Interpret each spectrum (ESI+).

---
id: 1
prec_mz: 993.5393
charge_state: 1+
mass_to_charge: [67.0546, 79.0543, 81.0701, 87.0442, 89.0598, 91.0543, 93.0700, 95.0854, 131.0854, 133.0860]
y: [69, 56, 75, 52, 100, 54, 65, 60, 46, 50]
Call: Formula only (level 4): C52H80O18, [M+H]+. Retention 483 s.
Annotated peaks: 67.0546 C5H7+; 79.0543 C6H7+; 81.0701 C6H9+; 87.0442 C4H7O2+; 89.0598 C4H9O2+; 91.0543 C7H7+; 93.0700 C7H9+; 95.0854 C7H11+; 131.0854 C10H11+

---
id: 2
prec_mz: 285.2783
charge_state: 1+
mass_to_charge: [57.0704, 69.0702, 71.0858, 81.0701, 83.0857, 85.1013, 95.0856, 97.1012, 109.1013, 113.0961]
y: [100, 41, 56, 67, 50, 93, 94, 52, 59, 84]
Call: C18H37O2+; most likely C18H36O2 as [M+H]+. No structure assigned. Retention 437 s.
Annotated peaks: 57.0704 C4H9+; 69.0702 C5H9+; 71.0858 C5H11+; 81.0701 C6H9+; 83.0857 C6H11+; 85.1013 C6H13+; 95.0856 C7H11+; 97.1012 C7H13+; 109.1013 C8H13+; 113.0961 C7H13O+

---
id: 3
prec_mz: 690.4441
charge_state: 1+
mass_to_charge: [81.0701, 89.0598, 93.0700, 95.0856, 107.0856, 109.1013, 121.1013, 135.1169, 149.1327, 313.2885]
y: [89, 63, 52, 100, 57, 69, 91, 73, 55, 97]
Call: Formula C35H60O12 ([M+NH4]+), rings plus double bonds: 6. No structure assigned. Retention 451 s.
Annotated peaks: 81.0701 C6H9+; 89.0598 C4H9O2+; 93.0700 C7H9+; 95.0856 C7H11+; 107.0856 C8H11+; 109.1013 C8H13+; 135.1169 C10H15+; 149.1327 C11H17+; 313.2885 C23H37+

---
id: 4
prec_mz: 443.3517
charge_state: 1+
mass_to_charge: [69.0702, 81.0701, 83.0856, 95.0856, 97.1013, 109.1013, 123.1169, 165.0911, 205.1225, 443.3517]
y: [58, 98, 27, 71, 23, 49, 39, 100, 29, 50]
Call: Level 3: related to FA 22:1, with +C7H4O (+104.0262 Da). 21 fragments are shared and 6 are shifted. So [M+H]+ of C29H46O3. The scaffold is a hypothesis. Retention 496 s.
Annotated peaks: 69.0702 C5H9+; 81.0701 C6H9+; 83.0856 C6H11+; 95.0856 C7H11+; 97.1013 C7H13+; 109.1013 C8H13+; 123.1169 C9H15+; 443.3517 precursor

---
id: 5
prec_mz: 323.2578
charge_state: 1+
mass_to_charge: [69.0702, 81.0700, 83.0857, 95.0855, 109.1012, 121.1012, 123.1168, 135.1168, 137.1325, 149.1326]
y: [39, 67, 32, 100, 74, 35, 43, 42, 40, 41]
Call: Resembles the [M+H]+ spectrum of FA 18:2 (m/z 281.2475); the precursor differs by +C2H2O. 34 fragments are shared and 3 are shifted. That gives C20H34O3 ([M+H]+). The formula is firmer than the structure. Retention 418 s.
Annotated peaks: 69.0702 C5H9+; 81.0700 C6H9+; 83.0857 C6H11+; 95.0855 C7H11+; 109.1012 C8H13+; 123.1168 C9H15+; 135.1168 C10H15+; 137.1325 C10H17+; 149.1326 C11H17+

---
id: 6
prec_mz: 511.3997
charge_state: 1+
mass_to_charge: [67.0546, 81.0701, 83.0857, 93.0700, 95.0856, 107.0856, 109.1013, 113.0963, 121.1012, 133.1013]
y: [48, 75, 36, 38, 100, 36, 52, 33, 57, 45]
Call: Best ion formula, uncertain: C30H55O6+. Retention 439 s.
Annotated peaks: 67.0546 C5H7+; 81.0701 C6H9+; 83.0857 C6H11+; 93.0700 C7H9+; 95.0856 C7H11+; 107.0856 C8H11+; 109.1013 C8H13+; 113.0963 C7H13O+

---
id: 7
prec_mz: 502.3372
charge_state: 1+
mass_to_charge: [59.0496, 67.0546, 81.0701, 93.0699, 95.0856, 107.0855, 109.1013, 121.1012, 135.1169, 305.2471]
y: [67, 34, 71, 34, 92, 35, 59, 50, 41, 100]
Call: C26H48NO8+; most likely C26H44O8 as [M+NH4]+. No structure assigned. Retention 433 s.
Annotated peaks: 59.0496 C3H7O+; 67.0546 C5H7+; 81.0701 C6H9+; 93.0699 C7H9+; 95.0856 C7H11+; 107.0855 C8H11+; 109.1013 C8H13+; 135.1169 C10H15+; 305.2471 C20H33O2+

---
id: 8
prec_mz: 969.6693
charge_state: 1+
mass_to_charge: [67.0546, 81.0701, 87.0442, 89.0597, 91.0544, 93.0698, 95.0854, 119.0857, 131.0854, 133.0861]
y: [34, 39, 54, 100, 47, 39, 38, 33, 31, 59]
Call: C48H98NaO17+; most likely C48H98O17 as [M+Na]+. No structure assigned. Another ion of the same compound would help confirm this. Retention 490 s.
Annotated peaks: 67.0546 C5H7+; 81.0701 C6H9+; 87.0442 C4H7O2+; 89.0597 C4H9O2+; 91.0544 C7H7+; 93.0698 C7H9+; 95.0854 C7H11+; 119.0857 C9H11+; 131.0854 C10H11+

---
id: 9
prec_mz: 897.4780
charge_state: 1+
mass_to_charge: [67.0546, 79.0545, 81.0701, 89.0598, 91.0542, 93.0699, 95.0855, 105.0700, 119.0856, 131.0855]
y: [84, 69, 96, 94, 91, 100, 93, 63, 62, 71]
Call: Best formula C46H72O17 as [M+H]+; not identified further. Retention 444 s.
Annotated peaks: 67.0546 C5H7+; 79.0545 C6H7+; 81.0701 C6H9+; 89.0598 C4H9O2+; 91.0542 C7H7+; 93.0699 C7H9+; 95.0855 C7H11+; 105.0700 C8H9+; 119.0856 C9H11+; 131.0855 C10H11+

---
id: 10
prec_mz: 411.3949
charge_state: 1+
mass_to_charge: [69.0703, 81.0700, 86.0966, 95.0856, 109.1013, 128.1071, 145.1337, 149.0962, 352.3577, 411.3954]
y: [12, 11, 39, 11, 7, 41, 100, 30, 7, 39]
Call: C25H51N2O2+; most likely C25H50N2O2 as [M+H]+. No structure assigned. Retention 486 s.
Structure candidates for C25H50N2O2 [M+H]+, most likely first: CCCCCCCCCCCCCCCCCC(=O)NCCCCCNC(C)=O (in silico) (21%); something else (79%)
Annotated peaks: 69.0703 C5H9+; 81.0700 C6H9+; 86.0966 C5H12N+; 95.0856 C7H11+; 109.1013 C8H13+; 128.1071 C7H14NO+; 145.1337 C7H17N2O+; 149.0962 C10H13O+; 352.3577 C23H46NO+ (C2H5NO lost); 411.3954 precursor

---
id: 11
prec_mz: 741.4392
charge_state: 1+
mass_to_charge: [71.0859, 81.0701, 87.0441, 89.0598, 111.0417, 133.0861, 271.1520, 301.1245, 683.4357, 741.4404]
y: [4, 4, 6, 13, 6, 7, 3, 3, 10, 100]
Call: C37H66NaO13+; most likely C37H66O13 as [M+Na]+. No structure assigned. Retention 405 s.
Structure candidates for C37H66O13 [M+Na]+, most likely first: CCCCCCCCCc1ccc(OCCOCCOCCOCCOCCOCCOCCOCCOCCOCCOCC(=O)O)cc1 (44%); CCC(C)CCC(CC)c1ccc(OCCOCCOCCOCCOCCOCCOCCOCCOCCOCCOCC(=O)O)cc1 (5%); something else (51%)
Annotated peaks: 71.0859 C5H11+; 81.0701 C6H9+; 87.0441 C4H7O2+; 89.0598 C4H9O2+; 111.0417 C4H8NaO2+; 271.1520 C12H24NaO5+; 301.1245 C12H22NaO7+; 741.4404 precursor

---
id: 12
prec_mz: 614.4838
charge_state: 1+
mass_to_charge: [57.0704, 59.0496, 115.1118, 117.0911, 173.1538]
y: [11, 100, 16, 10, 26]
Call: C31H68NO10+; most likely C31H64O10 as [M+NH4]+. No structure assigned. Likely class: Organooxygen compounds. Retention 411 s.
Structure candidates for C31H64O10 [M+NH4]+, most likely first: CCCCOCC(C)OCC(C)OCC(C)OCC(C)OCC(C)OCC(C)OCC(C)OCC(C)OCC(C)O (46%); CCCCOC(C)COC(C)COC(C)COC(C)COC(C)COC(C)COC(C)COC(C)COC(C)CO (9%); something else (45%)
Annotated peaks: 57.0704 C4H9+; 59.0496 C3H7O+; 115.1118 C7H15O+; 117.0911 C6H13O2+; 173.1538 C10H21O2+

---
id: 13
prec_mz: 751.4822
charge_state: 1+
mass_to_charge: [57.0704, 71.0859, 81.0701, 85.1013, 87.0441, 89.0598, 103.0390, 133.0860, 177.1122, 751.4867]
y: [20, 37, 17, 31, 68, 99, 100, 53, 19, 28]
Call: C36H72NaO14+; most likely C36H72O14 as [M+Na]+. No structure assigned. Another ion of the same compound would help confirm this. Retention 416 s.
Annotated peaks: 57.0704 C4H9+; 71.0859 C5H11+; 81.0701 C6H9+; 85.1013 C6H13+; 87.0441 C4H7O2+; 89.0598 C4H9O2+; 103.0390 C4H7O3+; 177.1122 C8H17O4+; 751.4867 precursor

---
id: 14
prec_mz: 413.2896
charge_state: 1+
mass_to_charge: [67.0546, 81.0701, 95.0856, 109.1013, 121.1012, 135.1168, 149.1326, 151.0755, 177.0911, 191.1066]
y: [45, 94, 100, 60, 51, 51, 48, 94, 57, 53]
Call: Best ion formula, uncertain: C23H41O6+. Retention 431 s.
Structure candidates for C23H40O6 [M+H]+, most likely first: 2,4-diacetyloxyheptadec-16-enyl acetate, C=CCCCCCCCCCCCC(CC(COC(C)=O)OC(C)=O)OC(C)=O (22%); something else (78%)
Annotated peaks: 67.0546 C5H7+; 81.0701 C6H9+; 95.0856 C7H11+; 109.1013 C8H13+; 135.1168 C10H15+; 149.1326 C11H17+; 151.0755 C9H11O2+; 177.0911 C11H13O2+; 191.1066 C12H15O2+

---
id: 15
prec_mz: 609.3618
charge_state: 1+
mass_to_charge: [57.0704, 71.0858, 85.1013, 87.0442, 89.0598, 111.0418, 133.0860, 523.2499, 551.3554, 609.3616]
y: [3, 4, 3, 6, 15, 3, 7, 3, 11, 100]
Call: C31H54NaO10+; most likely C31H54O10 as [M+Na]+. No structure assigned. Retention 406 s.
Structure candidates for C31H54O10 [M+Na]+, most likely first: CCCCCCCCCc1ccc(OCCOCCOCCOCCOCCOCCOCCOCC(=O)O)cc1 (26%); something else (74%)
Annotated peaks: 57.0704 C4H9+; 71.0858 C5H11+; 85.1013 C6H13+; 87.0442 C4H7O2+; 89.0598 C4H9O2+; 111.0418 C4H8NaO2+; 523.2499 C25H40NaO10+ (C6H14 lost); 609.3616 precursor

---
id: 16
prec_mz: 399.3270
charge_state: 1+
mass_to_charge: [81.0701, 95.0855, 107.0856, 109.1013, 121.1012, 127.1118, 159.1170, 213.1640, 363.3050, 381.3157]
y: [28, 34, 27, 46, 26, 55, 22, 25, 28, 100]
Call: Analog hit: 24-oxocholesterol (LMST01010133) | CC(C)C(=O)CCC(C)C1CCC2C3CC=C4CC(O)CCC4(C)C3CCC12C | [M+H-H2O]+ | delta +15.9949 | +O. 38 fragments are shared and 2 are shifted. Ion formula C27H43O2+. Most simply an extra oxygen (hydroxylated or oxidized form), position undetermined. The scaffold is a hypothesis. Retention 438 s.
Annotated peaks: 81.0701 C6H9+; 95.0855 C7H11+; 107.0856 C8H11+; 109.1013 C8H13+; 127.1118 C8H15O+; 159.1170 C12H15+; 213.1640 C16H21+; 381.3157 C27H41O+ (H2O lost)

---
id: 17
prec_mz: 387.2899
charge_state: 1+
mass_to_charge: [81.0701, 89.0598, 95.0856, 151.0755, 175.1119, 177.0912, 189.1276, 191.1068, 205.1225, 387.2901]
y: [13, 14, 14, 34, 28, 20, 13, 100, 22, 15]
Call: Composition C25H39O3+; not identified further. Retention 437 s.
Annotated peaks: 81.0701 C6H9+; 95.0856 C7H11+; 151.0755 C9H11O2+; 175.1119 C12H15O+; 177.0912 C11H13O2+; 189.1276 C13H17O+; 191.1068 C12H15O2+; 205.1225 C13H17O2+; 387.2901 precursor

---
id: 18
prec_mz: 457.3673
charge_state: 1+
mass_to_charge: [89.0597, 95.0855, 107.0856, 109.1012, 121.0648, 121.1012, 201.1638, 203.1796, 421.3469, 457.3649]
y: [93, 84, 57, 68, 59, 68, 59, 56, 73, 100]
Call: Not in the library, but it fragments like 22-Hydoxy-2-hopen-1-one (CC(C)(O)C1CCC2(C)C1CCC1(C)C2CCC2C3(C)C(=O)C=CC(C)(C)C3CCC21C) offset by +15.9949 = +O. 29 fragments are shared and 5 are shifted. Likely C30H48O3, observed as [M+H]+. The formula is firmer than the structure. Retention 414 s.
Annotated peaks: 95.0855 C7H11+; 107.0856 C8H11+; 109.1012 C8H13+; 121.0648 C8H9O+; 201.1638 C15H21+; 203.1796 C15H23+; 421.3469 C30H45O+ (2 H2O lost); 457.3649 precursor

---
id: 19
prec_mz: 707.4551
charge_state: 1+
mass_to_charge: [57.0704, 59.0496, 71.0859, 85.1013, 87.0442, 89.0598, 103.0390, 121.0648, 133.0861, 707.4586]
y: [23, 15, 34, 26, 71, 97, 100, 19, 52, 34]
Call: C34H68NaO13+; most likely C34H68O13 as [M+Na]+. No structure assigned. Another ion of the same compound would help confirm this. Retention 417 s.
Annotated peaks: 57.0704 C4H9+; 59.0496 C3H7O+; 71.0859 C5H11+; 85.1013 C6H13+; 87.0442 C4H7O2+; 89.0598 C4H9O2+; 103.0390 C4H7O3+; 121.0648 C8H9O+; 707.4586 precursor

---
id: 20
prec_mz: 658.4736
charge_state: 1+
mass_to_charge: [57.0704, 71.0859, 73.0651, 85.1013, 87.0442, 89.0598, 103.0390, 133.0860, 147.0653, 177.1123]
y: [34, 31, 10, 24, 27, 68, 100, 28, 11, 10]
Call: C32H68NO12+; most likely C32H64O12 as [M+NH4]+. No structure assigned. Likely class: Carboxylic acids and derivatives. Retention 417 s.
Structure candidates for C32H64O12 [M+NH4]+, most likely first: CCCCCCCCCCCCOCCOCCOCCOCCOCCOCCOCCOCCOCCOCC(=O)O (18%); something else (82%)
Annotated peaks: 57.0704 C4H9+; 71.0859 C5H11+; 73.0651 C4H9O+; 85.1013 C6H13+; 87.0442 C4H7O2+; 89.0598 C4H9O2+; 103.0390 C4H7O3+; 147.0653 C6H11O4+; 177.1123 C8H17O4+

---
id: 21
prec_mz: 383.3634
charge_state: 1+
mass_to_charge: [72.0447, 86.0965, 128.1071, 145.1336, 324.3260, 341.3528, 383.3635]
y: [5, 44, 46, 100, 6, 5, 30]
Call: C23H47N2O2+; most likely C23H46N2O2 as [M+H]+. No structure assigned. Retention 444 s.
Structure candidates for C23H46N2O2 [M+H]+, most likely first: CCCCCCCCCCCCCCCC(=O)NCCCCCNC(C)=O (in silico) (19%); something else (81%)
Annotated peaks: 72.0447 C3H6NO+; 86.0965 C5H12N+; 128.1071 C7H14NO+; 145.1336 C7H17N2O+; 324.3260 C21H42NO+ (C2H5NO lost); 341.3528 C21H45N2O+ (C2H2O lost); 383.3635 precursor

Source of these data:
Source: Homo sapiens
MS platform: Q Exactive
Study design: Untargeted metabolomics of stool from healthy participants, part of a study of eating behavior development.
Clinical group: healthy
Material: stool
Extract: ethanol-water (9:1)
Method: C18 RP-UHPLC, Q Exactive, positive mode
Project: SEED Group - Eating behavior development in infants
Keywords: Metabolomics
